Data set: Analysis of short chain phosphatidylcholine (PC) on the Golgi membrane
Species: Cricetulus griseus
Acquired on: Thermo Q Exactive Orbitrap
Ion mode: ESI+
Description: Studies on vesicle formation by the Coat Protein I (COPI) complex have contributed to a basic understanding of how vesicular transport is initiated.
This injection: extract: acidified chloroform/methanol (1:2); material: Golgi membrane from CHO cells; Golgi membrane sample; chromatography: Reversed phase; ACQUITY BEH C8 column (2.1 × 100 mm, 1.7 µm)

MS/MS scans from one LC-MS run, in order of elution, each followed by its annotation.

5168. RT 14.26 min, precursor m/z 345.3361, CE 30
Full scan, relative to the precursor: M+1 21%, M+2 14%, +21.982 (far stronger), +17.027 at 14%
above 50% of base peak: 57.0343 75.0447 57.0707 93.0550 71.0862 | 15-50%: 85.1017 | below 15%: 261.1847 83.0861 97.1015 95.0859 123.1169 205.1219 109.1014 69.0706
C21H44O3, seen as [M+H]+: MG O-18:0. Branching and the place of the chain on the backbone are not determined.

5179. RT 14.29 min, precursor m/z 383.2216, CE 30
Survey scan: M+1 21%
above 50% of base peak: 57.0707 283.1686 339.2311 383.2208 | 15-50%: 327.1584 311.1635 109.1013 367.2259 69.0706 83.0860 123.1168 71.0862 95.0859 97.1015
The ion is C24H31O4+. (p = 0.90)

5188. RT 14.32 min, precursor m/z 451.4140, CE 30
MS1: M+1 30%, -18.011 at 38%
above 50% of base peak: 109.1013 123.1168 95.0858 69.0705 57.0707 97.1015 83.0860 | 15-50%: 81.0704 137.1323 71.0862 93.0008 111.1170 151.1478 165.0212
The ion is C29H55O3+. (p = 0.92)

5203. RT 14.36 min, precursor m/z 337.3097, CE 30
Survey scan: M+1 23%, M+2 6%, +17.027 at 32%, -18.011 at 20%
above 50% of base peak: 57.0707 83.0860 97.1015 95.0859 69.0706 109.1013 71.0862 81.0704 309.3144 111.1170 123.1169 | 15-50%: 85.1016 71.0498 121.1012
Fragments: 109.1013 C8H13+, 97.1015 C7H13+, 95.0859 C7H11+, 83.0860 C6H11+, 69.0706 C5H9+, 57.0707 C4H9+. The ion is C22H41O2+. (p = 1.00)

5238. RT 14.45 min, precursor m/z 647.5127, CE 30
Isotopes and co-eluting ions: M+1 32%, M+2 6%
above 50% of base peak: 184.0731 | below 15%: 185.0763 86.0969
[M+H]+ of SM 30:1;O2, C35H71N2O6P (rule-based lipid annotation). Sum composition; the individual chains are not resolved.

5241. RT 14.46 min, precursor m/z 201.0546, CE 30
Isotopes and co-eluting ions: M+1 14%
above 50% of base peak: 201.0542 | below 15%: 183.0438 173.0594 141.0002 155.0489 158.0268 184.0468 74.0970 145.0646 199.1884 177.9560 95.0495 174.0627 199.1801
The ion is C12H9O3+. (p = 0.98)

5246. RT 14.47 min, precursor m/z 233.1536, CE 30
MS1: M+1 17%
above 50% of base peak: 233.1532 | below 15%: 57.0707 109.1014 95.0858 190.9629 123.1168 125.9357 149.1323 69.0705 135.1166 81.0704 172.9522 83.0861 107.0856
The ion is C15H21O2+. (p = 0.99)

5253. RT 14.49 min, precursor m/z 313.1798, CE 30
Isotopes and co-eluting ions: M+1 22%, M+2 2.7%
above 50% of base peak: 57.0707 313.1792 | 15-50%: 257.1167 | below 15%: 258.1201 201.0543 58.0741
The ion is C20H25O3+. (p = 0.96).
Possible structures for C20H24O3 [M+H]+ (probability): CC(C)(C)c1cc(C=C2C(=O)C=CC2=O)cc(C(C)(C)C)c1O, p=0.25; CC(C)(C)c1cc(C2=CC(=O)C=CC2=O)cc(C(C)(C)C)c1O, p=0.13; not listed, p=0.62

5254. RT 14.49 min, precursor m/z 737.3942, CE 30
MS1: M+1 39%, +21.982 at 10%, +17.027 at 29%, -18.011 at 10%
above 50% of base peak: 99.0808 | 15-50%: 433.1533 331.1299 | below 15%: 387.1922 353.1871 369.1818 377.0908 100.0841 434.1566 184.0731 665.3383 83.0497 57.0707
Assigned ions: 433.1533 C21H18FN8O2+, 184.0731 C4H11FN3O4+, 99.0808 C6H11O+. Ion C38H51F2N8O5+; neutral C38H50F2N8O5, RDBE 17; structure open.

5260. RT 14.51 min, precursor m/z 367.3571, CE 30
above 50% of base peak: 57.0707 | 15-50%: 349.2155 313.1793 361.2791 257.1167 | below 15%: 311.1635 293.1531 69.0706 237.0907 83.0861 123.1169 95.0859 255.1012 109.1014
C24H47O2+; most likely C24H46O2 as [M+H]+. No structure assigned. (p = 0.90)

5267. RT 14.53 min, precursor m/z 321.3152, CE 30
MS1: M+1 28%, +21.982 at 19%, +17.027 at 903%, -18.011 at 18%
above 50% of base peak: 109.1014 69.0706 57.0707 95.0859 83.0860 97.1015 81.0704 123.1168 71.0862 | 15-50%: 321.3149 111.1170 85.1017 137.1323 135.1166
Fragment formulas: 109.1014 C8H13+, 69.0706 C5H9+, 57.0707 C4H9+. The ion is C22H41O+. (p = 1.00)

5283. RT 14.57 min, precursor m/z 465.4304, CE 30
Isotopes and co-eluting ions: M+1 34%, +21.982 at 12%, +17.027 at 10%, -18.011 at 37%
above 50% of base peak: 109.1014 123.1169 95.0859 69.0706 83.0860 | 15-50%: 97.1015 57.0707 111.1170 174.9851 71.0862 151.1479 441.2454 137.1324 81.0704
Ion formula probably C30H57O3+. (p = 0.88)

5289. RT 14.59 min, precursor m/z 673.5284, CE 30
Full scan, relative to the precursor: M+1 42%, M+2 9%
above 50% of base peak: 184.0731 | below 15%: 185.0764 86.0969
Peaks explained: 184.0731 C5H15NO4P+, 86.0969 C5H12N+. Fragments are those of a sphingomyelin. Mass fits SM 32:2;O2, C37H73N2O6P, as [M+H]+. Only the total of carbons and double bonds is known.

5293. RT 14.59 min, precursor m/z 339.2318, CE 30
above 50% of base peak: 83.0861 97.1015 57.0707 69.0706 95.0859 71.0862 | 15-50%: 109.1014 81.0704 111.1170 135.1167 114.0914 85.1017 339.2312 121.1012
The ion is C23H31O2+. May be an in-source fragment. (p = 0.93)

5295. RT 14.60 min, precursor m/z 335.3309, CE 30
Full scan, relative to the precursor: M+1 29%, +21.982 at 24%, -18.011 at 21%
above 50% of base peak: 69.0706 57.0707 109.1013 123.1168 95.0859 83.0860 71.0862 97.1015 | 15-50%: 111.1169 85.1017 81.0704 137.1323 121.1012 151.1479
The ion is C23H43O+. (p = 0.96)

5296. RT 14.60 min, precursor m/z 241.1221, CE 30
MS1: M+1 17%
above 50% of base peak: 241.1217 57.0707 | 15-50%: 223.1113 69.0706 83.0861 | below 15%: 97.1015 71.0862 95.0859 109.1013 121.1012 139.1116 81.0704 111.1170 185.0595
The ion is C16H17O2+. (p = 0.95)

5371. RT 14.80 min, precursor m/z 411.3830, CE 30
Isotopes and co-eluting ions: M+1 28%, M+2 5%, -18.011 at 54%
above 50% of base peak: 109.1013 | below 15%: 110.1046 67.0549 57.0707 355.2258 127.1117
The ion is C26H51O3+. (p = 1.00)

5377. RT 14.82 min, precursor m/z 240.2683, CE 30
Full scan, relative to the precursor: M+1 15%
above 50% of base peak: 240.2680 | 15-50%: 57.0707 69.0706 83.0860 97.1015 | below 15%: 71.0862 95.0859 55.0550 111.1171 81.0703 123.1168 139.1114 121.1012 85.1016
Fragment formulas: 69.0706 C5H9+, 57.0707 C4H9+. The ion is C16H34N+. (p = 1.00)

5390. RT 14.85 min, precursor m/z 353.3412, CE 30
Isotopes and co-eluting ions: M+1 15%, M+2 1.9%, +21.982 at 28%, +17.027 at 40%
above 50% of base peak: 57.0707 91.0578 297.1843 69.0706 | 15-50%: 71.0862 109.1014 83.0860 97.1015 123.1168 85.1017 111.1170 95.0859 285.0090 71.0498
Peaks explained: 109.1014 C8H13+, 71.0862 C5H11+, 69.0706 C5H9+, 57.0707 C4H9+. The ion is C23H45O2+. (p = 0.99)

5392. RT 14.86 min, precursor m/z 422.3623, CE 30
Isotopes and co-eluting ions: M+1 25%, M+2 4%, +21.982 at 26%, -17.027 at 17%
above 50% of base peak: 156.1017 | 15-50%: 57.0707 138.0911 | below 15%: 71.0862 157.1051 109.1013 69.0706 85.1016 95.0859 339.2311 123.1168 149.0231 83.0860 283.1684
The ion is C26H48NO3+. (p = 0.90)
